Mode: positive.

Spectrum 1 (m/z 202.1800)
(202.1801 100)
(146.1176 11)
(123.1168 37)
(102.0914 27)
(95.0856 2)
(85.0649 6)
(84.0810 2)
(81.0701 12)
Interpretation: Level 3: C11H23NO2 | [M+H]+ | 4-Hydroxy-1-(2-hydroxyethyl)-2,2,6,6-tetramethylpiperidine or isomer | CC1(C)CC(O)CC(C)(C)N1CCO. Retention time: 1.4 min.
Peak formulas, by exact mass: m/z 202.1801 precursor; m/z 146.1176 C7H16NO2+ loss of C4H8; m/z 123.1168 C9H15+ loss of C2H9NO2; m/z 102.0914 C5H12NO+ loss of C6H12O; m/z 85.0649 C5H9O+ loss of C6H15NO; m/z 84.0810 C5H10N+ loss of C6H14O2; m/z 81.0701 C6H9+ loss of C5H15NO2

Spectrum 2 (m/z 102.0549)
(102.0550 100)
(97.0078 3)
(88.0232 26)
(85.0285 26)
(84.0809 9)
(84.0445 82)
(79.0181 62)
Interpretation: C4H8NO2+; most likely C4H7NO2 as [M+H]+. No structure assigned. Retention time: 1.5 min.
Peak formulas, by exact mass: m/z 102.0550 precursor; m/z 85.0285 C4H5O2+ loss of NH3; m/z 84.0445 C4H6NO+ loss of H2O
Structure candidates, most likely first: 19% .gamma.-Amino-.beta.-hydroxybutyric acid, NCC(O)CC(=O)O as [M+H-H2O]+; 4% 4-aminobut-2-enoic acid, NCC=CC(=O)O as [M+H]+; 3% 3-iminobutanoic acid, CC(=N)CC(=O)O as [M+H]+; 74% none of these

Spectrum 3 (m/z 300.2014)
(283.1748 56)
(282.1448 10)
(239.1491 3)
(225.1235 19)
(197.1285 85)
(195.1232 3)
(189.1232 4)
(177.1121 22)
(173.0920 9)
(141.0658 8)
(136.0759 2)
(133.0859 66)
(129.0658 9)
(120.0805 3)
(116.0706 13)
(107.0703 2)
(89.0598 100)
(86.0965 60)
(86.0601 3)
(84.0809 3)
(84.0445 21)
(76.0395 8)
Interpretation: The ion is C12H30NO7+. Retention time: 1.5 min.
Peak formulas, by exact mass: m/z 283.1748 C12H27O7+ loss of NH3; m/z 133.0859 C6H13O3+ loss of C6H17NO4; m/z 89.0598 C4H9O2+

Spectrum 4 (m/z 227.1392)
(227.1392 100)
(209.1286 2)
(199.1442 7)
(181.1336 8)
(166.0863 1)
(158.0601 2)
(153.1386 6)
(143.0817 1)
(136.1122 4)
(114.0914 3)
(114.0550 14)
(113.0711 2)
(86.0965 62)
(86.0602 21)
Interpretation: C11H19N2O3+; most likely C11H18N2O3 as [M+H]+. No structure assigned. Retention time: 1.5 min.
Peak formulas, by exact mass: m/z 227.1392 precursor; m/z 199.1442 C10H19N2O2+ loss of CO; m/z 181.1336 C10H17N2O+ loss of CH2O2; m/z 153.1386 C9H17N2+ loss of C2H2O3; m/z 136.1122 C9H14N+ loss of C2H5NO3; m/z 114.0914 C6H12NO+ loss of C5H7NO2; m/z 114.0550 C5H8NO2+ loss of C6H11NO; m/z 86.0965 C5H12N+ loss of C6H7NO3; m/z 86.0602 C4H8NO+ loss of C7H11NO2
Structure candidates for C11H18N2O3 [M+H]+, most likely first: 27% CC(C)CC1NC(=O)C2C(O)CCN2C1=O; 12% cyclo(L-Leu-L-4-Hyp), CC(C)CC1NC(=O)C2CC(O)CN2C1=O; 9% cyclo(2-Hydroxy-Pro-Leu), CC(C)CC1NC(=O)C2(O)CCCN2C1=O; 6% CCC(C)C1NC(=O)C2C(O)CCN2C1=O; 6% CC(C)CC1N=C(O)C2CCC(O)N2C1=O; 40% none of these

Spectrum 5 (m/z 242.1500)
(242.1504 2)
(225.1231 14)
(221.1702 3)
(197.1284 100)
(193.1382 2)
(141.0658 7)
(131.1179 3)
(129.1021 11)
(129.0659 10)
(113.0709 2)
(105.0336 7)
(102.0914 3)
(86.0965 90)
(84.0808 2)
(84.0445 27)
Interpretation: The ion is C11H20N3O3+. Retention time: 1.5 min.
Peak formulas, by exact mass: m/z 242.1504 precursor; m/z 225.1231 C11H17N2O3+ loss of NH3; m/z 197.1284 C10H17N2O2+ loss of CH3NO; m/z 141.0658 C6H9N2O2+ loss of C5H11NO; m/z 129.1021 C6H13N2O+ loss of C5H7NO2; m/z 129.0659 C5H9N2O2+ loss of C6H11NO; m/z 105.0336 C7H5O+ loss of C4H15N3O2; m/z 86.0965 C5H12N+ loss of C6H8N2O3; m/z 84.0445 C4H6NO+ loss of C7H14N2O2
Structure candidates for C11H19N3O3 [M+H]+, most likely first: 30% CC(C)CC1NC(=O)C(CCC(N)=O)NC1=O; 6% CC(C)CC(NC(=O)C1CCC(=O)N1)C(N)=O; 3% CC(C)CC(N)C(=O)NC(=O)C1CCC(=O)N1 (in silico); 61% none of these

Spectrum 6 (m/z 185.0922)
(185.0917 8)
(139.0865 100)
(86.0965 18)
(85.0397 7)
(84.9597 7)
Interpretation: C8H13N2O3+; most likely C8H12N2O3 as [M+H]+. No structure assigned. Class: Carboxylic acids and derivatives. Retention time: 1.6 min.
Peak formulas, by exact mass: m/z 185.0917 precursor; m/z 139.0865 C7H11N2O+ loss of CH2O2; m/z 86.0965 C5H12N+ loss of C3HNO3; m/z 85.0397 C3H5N2O+ loss of C5H8O2
Structure candidates for C8H12N2O3 [M+H]+, most likely first: 30% 2-[(2-isocyanoacetyl)amino]-3-methylbutanoic acid, [C-]#[N+]CC(=O)NC(C(=O)O)C(C)C; 16% 2-[(2-cyanoacetyl)amino]-3-methylbutanoic acid, CC(C)C(NC(=O)CC#N)C(=O)O; 7% 3-methyl-2-(2-oxo-1H-imidazol-3-yl)butanoic acid, CC(C)C(C(=O)O)n1cc[nH]c1=O; 4% 2-(2-oxo-1H-imidazol-3-yl)pentanoic acid, CCCC(C(=O)O)n1cc[nH]c1=O; 43% none of these

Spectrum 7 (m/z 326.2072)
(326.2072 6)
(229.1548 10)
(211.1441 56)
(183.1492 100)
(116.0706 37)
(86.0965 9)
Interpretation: C16H28N3O4+; most likely C16H27N3O4 as [M+H]+. No structure assigned. Retention time: 1.6 min.
Peak formulas, by exact mass: m/z 326.2072 precursor; m/z 229.1548 C11H21N2O3+ loss of C5H7NO; m/z 211.1441 C11H19N2O2+ loss of C5H9NO2; m/z 183.1492 C10H19N2O+ loss of C6H9NO3; m/z 116.0706 C5H10NO2+; m/z 86.0965 C5H12N+
Structure candidates for C16H27N3O4 [M+H]+, most likely first: 47% Pro-Ile-Pro, CCC(C)C(NC(=O)C1CCCN1)C(=O)N1CCCC1C(=O)O; 14% Pro-Leu-Pro, CC(C)CC(NC(=O)C1CCCN1)C(=O)N1CCCC1C(=O)O; 39% none of these

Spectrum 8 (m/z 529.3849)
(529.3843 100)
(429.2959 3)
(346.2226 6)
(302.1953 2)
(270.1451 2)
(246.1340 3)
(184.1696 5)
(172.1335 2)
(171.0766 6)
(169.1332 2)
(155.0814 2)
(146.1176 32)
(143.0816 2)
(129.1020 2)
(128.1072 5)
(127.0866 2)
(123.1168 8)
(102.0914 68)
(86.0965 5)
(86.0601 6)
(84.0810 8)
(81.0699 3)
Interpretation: C28H53N2O7+; most likely C28H52N2O7 as [M+H]+. No structure assigned. Retention time: 1.7 min.
Peak formulas, by exact mass: m/z 529.3843 precursor; m/z 429.2959 C22H41N2O6+ loss of C6H12O; m/z 346.2226 C17H32NO6+ loss of C11H21NO; m/z 246.1340 C11H20NO5+; m/z 184.1696 C11H22NO+; m/z 171.0766 C7H11N2O3+; m/z 146.1176 C7H16NO2+; m/z 128.1072 C7H14NO+; m/z 123.1168 C9H15+; m/z 102.0914 C5H12NO+; m/z 86.0965 C5H12N+; m/z 86.0601 C4H8NO+; m/z 84.0810 C5H10N+; m/z 81.0699 C6H9+

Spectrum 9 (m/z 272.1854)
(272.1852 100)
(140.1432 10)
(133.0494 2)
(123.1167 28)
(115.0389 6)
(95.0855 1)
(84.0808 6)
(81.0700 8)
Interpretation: The ion is C14H26NO4+. Retention time: 1.7 min.
Peak formulas, by exact mass: m/z 272.1852 precursor; m/z 140.1432 C9H18N+ loss of C5H8O4; m/z 133.0494 C5H9O4+ loss of C9H17N; m/z 123.1167 C9H15+ loss of C5H11NO4; m/z 115.0389 C5H7O3+ loss of C9H19NO; m/z 95.0855 C7H11+ loss of C7H15NO4; m/z 84.0808 C5H10N+ loss of C9H16O4; m/z 81.0700 C6H9+ loss of C8H17NO4

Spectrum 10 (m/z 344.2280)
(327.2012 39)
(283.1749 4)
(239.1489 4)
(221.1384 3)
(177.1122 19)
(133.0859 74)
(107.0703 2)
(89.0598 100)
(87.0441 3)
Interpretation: heptaethylene glycol, OCCOCCOCCOCCOCCOCCOCCO; C14H30O8, [M+NH4]+. No standard was run. Retention time: 1.7 min.
Peak formulas, by exact mass: m/z 327.2012 C14H31O8+ loss of NH3; m/z 177.1122 C8H17O4+ (*CCOCCOCCOCCO); m/z 133.0859 C6H13O3+ (*CCOCCOCCO); m/z 89.0598 C4H9O2+ (*CCOCCO)
Structure candidates for C14H30O8 [M+NH4]+, most likely first: 96% heptaethylene glycol, OCCOCCOCCOCCOCCOCCOCCO; 4% none of these

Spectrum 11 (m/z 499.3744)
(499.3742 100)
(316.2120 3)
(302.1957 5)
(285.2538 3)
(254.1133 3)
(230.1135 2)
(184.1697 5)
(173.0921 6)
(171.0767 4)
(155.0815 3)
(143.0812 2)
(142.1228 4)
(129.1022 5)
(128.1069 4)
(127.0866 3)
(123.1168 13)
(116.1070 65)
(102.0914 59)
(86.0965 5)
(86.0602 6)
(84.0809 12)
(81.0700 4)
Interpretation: C27H51N2O6+; most likely C27H50N2O6 as [M+H]+. No structure assigned. Retention time: 1.7 min.
Peak formulas, by exact mass: m/z 499.3742 precursor; m/z 316.2120 C16H30NO5+ loss of C11H21NO; m/z 302.1957 C15H28NO5+ loss of C12H23NO; m/z 285.2538 C16H33N2O2+; m/z 184.1697 C11H22NO+; m/z 173.0921 C7H13N2O3+; m/z 171.0767 C7H11N2O3+; m/z 155.0815 C7H11N2O2+; m/z 142.1228 C8H16NO+; m/z 129.1022 C6H13N2O+; m/z 128.1069 C7H14NO+; m/z 127.0866 C6H11N2O+; m/z 123.1168 C9H15+; m/z 116.1070 C6H14NO+; m/z 102.0914 C5H12NO+; m/z 86.0965 C5H12N+; m/z 86.0602 C4H8NO+; m/z 84.0809 C5H10N+; m/z 81.0700 C6H9+

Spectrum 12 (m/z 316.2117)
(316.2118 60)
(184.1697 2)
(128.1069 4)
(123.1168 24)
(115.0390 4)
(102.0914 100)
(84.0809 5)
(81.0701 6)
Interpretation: C16H30NO5+; most likely C16H29NO5 as [M+H]+. No structure assigned. Class: Fatty Acyls. Retention time: 1.8 min.
Peak formulas, by exact mass: m/z 316.2118 precursor; m/z 123.1168 C9H15+ loss of C7H15NO5; m/z 115.0390 C5H7O3+; m/z 102.0914 C5H12NO+; m/z 84.0809 C5H10N+; m/z 81.0701 C6H9+
Structure candidates for C16H29NO5 [M+H]+, most likely first: 11% COC(=O)CCC(=O)OCCN1C(C)(C)CC(O)CC1(C)C; 3% CC1(C)CC(OC(=O)CCCC(=O)O)CC(C)(C)N1CCO (in silico); 3% COC(=O)CCC(=O)OC1CC(C)(C)N(CCO)C(C)(C)C1 (in silico); 83% none of these

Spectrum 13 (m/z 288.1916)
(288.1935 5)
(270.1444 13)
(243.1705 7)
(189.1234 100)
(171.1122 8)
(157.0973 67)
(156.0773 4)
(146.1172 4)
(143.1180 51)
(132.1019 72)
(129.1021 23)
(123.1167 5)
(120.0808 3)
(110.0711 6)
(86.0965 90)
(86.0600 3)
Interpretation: C13H26N3O4+; most likely C13H25N3O4 as [M+H]+. No structure assigned. Retention time: 1.8 min.
Peak formulas, by exact mass: m/z 288.1935 precursor; m/z 243.1705 C12H23N2O3+ loss of CH3NO; m/z 189.1234 C8H17N2O3+ loss of C5H9NO; m/z 171.1122 C8H15N2O2+ loss of C5H11NO2; m/z 157.0973 C7H13N2O2+ loss of C6H13NO2; m/z 156.0773 C6H10N3O2+ loss of C7H16O2; m/z 143.1180 C7H15N2O+ loss of C6H11NO3; m/z 132.1019 C6H14NO2+ loss of C7H12N2O2; m/z 129.1021 C6H13N2O+ loss of C7H13NO3; m/z 123.1167 C9H15+ loss of C4H11N3O4; m/z 110.0711 C5H8N3+ loss of C8H18O4; m/z 86.0965 C5H12N+
Structure candidates for C13H25N3O4 [M+H]+, most likely first: 23% Val-Gly-Leu, CC(C)CC(NC(=O)CNC(=O)C(N)C(C)C)C(=O)O; 16% Val-Gly-Ile, CCC(C)C(NC(=O)CNC(=O)C(N)C(C)C)C(=O)O; 61% none of these

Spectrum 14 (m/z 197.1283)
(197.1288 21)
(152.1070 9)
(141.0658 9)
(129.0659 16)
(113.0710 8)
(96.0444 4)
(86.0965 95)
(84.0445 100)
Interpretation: The ion is C10H17N2O2+. Class: Carboxylic acids and derivatives. Retention time: 1.8 min.
Peak formulas, by exact mass: m/z 197.1288 precursor; m/z 152.1070 C9H14NO+ loss of CH3NO; m/z 141.0658 C6H9N2O2+ loss of C4H8; m/z 129.0659 C5H9N2O2+ loss of C5H8; m/z 113.0710 C5H9N2O+ loss of C5H8O; m/z 96.0444 C5H6NO+ loss of C5H11NO; m/z 86.0965 C5H12N+ loss of C5H5NO2; m/z 84.0445 C4H6NO+ loss of C6H11NO

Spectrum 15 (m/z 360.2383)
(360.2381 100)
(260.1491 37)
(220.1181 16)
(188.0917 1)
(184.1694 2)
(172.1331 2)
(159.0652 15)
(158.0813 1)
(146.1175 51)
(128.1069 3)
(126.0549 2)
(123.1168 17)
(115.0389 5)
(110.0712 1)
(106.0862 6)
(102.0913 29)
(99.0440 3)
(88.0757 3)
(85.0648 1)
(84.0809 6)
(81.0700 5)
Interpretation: C18H34NO6+; most likely C18H33NO6 as [M+H]+. No structure assigned. Class: Fatty Acyls. Retention time: 1.9 min.
Peak formulas, by exact mass: m/z 360.2381 precursor; m/z 260.1491 C12H22NO5+ loss of C6H12O; m/z 220.1181 C9H18NO5+ loss of C9H16O; m/z 184.1694 C11H22NO+ loss of C7H12O5; m/z 172.1331 C9H18NO2+ loss of C9H16O4; m/z 159.0652 C7H11O4+; m/z 146.1175 C7H16NO2+; m/z 128.1069 C7H14NO+; m/z 123.1168 C9H15+; m/z 115.0389 C5H7O3+; m/z 106.0862 C4H12NO2+; m/z 102.0913 C5H12NO+; m/z 99.0440 C5H7O2+; m/z 88.0757 C4H10NO+; m/z 84.0809 C5H10N+; m/z 81.0700 C6H9+
Structure candidates for C18H33NO6 [M+H]+, most likely first: 13% COC(=O)CCC(=O)OCCOCCN1C(C)(C)CC(O)CC1(C)C (in silico); 7% COC(=O)CCC(=O)OC1CC(C)(C)N(OCC(C)(C)O)C(C)(C)C1; 80% none of these

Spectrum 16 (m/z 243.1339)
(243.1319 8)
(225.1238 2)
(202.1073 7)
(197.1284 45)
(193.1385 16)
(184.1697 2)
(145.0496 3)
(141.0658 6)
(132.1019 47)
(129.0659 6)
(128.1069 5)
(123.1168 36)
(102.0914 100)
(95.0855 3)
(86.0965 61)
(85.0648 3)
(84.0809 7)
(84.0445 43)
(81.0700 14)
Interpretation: C11H19N2O4+; most likely C11H18N2O4 as [M+H]+. No structure assigned. Retention time: 1.9 min.
Peak formulas, by exact mass: m/z 243.1319 precursor; m/z 202.1073 C9H16NO4+ loss of C2H3N; m/z 197.1284 C10H17N2O2+ loss of CH2O2; m/z 141.0658 C6H9N2O2+ loss of C5H10O2; m/z 132.1019 C6H14NO2+ loss of C5H5NO2; m/z 129.0659 C5H9N2O2+ loss of C6H10O2; m/z 128.1069 C7H14NO+ loss of C4H5NO3; m/z 123.1168 C9H15+ loss of C2H4N2O4; m/z 102.0914 C5H12NO+ loss of C6H7NO3; m/z 86.0965 C5H12N+ loss of C6H7NO4; m/z 84.0809 C5H10N+ loss of C6H9NO4; m/z 84.0445 C4H6NO+ loss of C7H13NO3; m/z 81.0700 C6H9+ loss of C5H10N2O4
Structure candidates for C11H18N2O4 [M+H]+, most likely first: 14% CC(C)CC1NC(=O)C(CCC(=O)O)NC1=O; 6% Pyroglutamylleucine, CC(C)CC(NC(=O)C1CCC(=O)N1)C(=O)O; 4% 3-(5-butan-2-yl-3,6-dioxopiperazin-2-yl)propanoic acid, CCC(C)C1NC(=O)C(CCC(=O)O)NC1=O; 3% PyroglutamylIsoleucine, CCC(C)C(NC(=O)C1CCC(=O)N1)C(=O)O; 73% none of these

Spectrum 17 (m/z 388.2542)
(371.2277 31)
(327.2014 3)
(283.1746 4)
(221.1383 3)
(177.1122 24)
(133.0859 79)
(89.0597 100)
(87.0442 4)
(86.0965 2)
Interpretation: Octaethylene glycol, OCCOCCOCCOCCOCCOCCOCCOCCO; C16H34O9, [M+NH4]+. No standard was run. Retention time: 1.9 min.
Peak formulas, by exact mass: m/z 371.2277 C16H35O9+ loss of NH3; m/z 283.1746 C12H27O7+ (*OCCOCCOCCOCCOCCOCCO); m/z 177.1122 C8H17O4+ (*CCOCCOCCOCCO); m/z 133.0859 C6H13O3+ (*CCOCCOCCO); m/z 89.0597 C4H9O2+ (*CCOCCO)
Structure candidates for C16H34O9 [M+NH4]+, most likely first: 91% Octaethylene glycol, OCCOCCOCCOCCOCCOCCOCCOCCO; 9% none of these

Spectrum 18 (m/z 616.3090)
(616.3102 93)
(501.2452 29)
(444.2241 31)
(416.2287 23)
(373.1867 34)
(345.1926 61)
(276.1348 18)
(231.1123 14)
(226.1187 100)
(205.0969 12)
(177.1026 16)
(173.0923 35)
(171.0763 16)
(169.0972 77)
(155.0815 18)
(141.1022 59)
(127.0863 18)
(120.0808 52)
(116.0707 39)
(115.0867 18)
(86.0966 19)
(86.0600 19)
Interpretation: C29H42N7O8+; most likely C29H41N7O8 as [M+H]+. No structure assigned. Class: Polypeptides. Retention time: 2.0 min.
Peak formulas, by exact mass: m/z 616.3102 precursor; m/z 501.2452 C24H33N6O6+ loss of C5H9NO2; m/z 444.2241 C22H30N5O5+ loss of C7H12N2O3; m/z 345.1926 C18H25N4O3+; m/z 276.1348 C14H18N3O3+; m/z 231.1123 C13H15N2O2+; m/z 226.1187 C10H16N3O3+; m/z 205.0969 C11H13N2O2+; m/z 177.1026 C10H13N2O+; m/z 173.0923 C7H13N2O3+; m/z 171.0763 C7H11N2O3+; m/z 169.0972 C8H13N2O2+; m/z 155.0815 C7H11N2O2+; m/z 141.1022 C7H13N2O+; m/z 127.0863 C6H11N2O+; m/z 120.0808 C8H10N+; m/z 116.0707 C5H10NO2+; m/z 115.0867 C5H11N2O+; m/z 86.0966 C5H12N+; m/z 86.0600 C4H8NO+
Structure candidates for C29H41N7O8 [M+H]+, most likely first: 18% CC(NC(=O)C1CCCN1)C(=O)NCC(=O)NC(Cc1ccccc1)C(=O)NC(C)C(=O)NCC(=O)N1CCCC1C(=O)O (in silico); 82% none of these

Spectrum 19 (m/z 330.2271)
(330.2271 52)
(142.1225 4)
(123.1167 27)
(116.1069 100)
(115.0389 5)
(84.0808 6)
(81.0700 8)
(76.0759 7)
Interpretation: C17H32NO5+; most likely C17H31NO5 as [M+H]+. No structure assigned. Class: Fatty Acyls. Retention time: 2.0 min.
Peak formulas, by exact mass: m/z 330.2271 precursor; m/z 142.1225 C8H16NO+ loss of C9H16O4; m/z 123.1167 C9H15+; m/z 116.1069 C6H14NO+; m/z 115.0389 C5H7O3+; m/z 84.0808 C5H10N+; m/z 81.0700 C6H9+; m/z 76.0759 C3H10NO+
Structure candidates for C17H31NO5 [M+H]+, most likely first: 9% COCCN1C(C)(C)CC(OC(=O)CCCC(=O)O)CC1(C)C (in silico); 6% COCCN1C(C)(C)CC(OC(=O)CCC(=O)OC)CC1(C)C (in silico); 85% none of these

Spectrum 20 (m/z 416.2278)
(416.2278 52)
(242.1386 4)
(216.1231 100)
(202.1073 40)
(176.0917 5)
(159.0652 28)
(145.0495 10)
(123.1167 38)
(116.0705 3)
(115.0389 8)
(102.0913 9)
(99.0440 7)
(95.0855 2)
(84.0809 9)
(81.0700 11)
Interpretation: C20H34NO8+; most likely C20H33NO8 as [M+H]+. No structure assigned. Retention time: 2.0 min.
Peak formulas, by exact mass: m/z 416.2278 precursor; m/z 242.1386 C12H20NO4+ loss of C8H14O4; m/z 216.1231 C10H18NO4+; m/z 202.1073 C9H16NO4+; m/z 176.0917 C7H14NO4+; m/z 159.0652 C7H11O4+; m/z 145.0495 C6H9O4+; m/z 123.1167 C9H15+; m/z 115.0389 C5H7O3+; m/z 102.0913 C5H12NO+; m/z 99.0440 C5H7O2+; m/z 84.0809 C5H10N+; m/z 81.0700 C6H9+

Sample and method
Sample origin: Homo sapiens
MS platform: Q Exactive
Preparation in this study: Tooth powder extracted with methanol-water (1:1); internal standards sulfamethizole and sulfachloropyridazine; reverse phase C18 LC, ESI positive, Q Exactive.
Material: tooth powder
Method: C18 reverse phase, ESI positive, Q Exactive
Extract: methanol-water (1:1)
Clinical group: no disease reported
Dataset: phase2 1000 teeth
Keywords: Teeth, Stains
MassIVE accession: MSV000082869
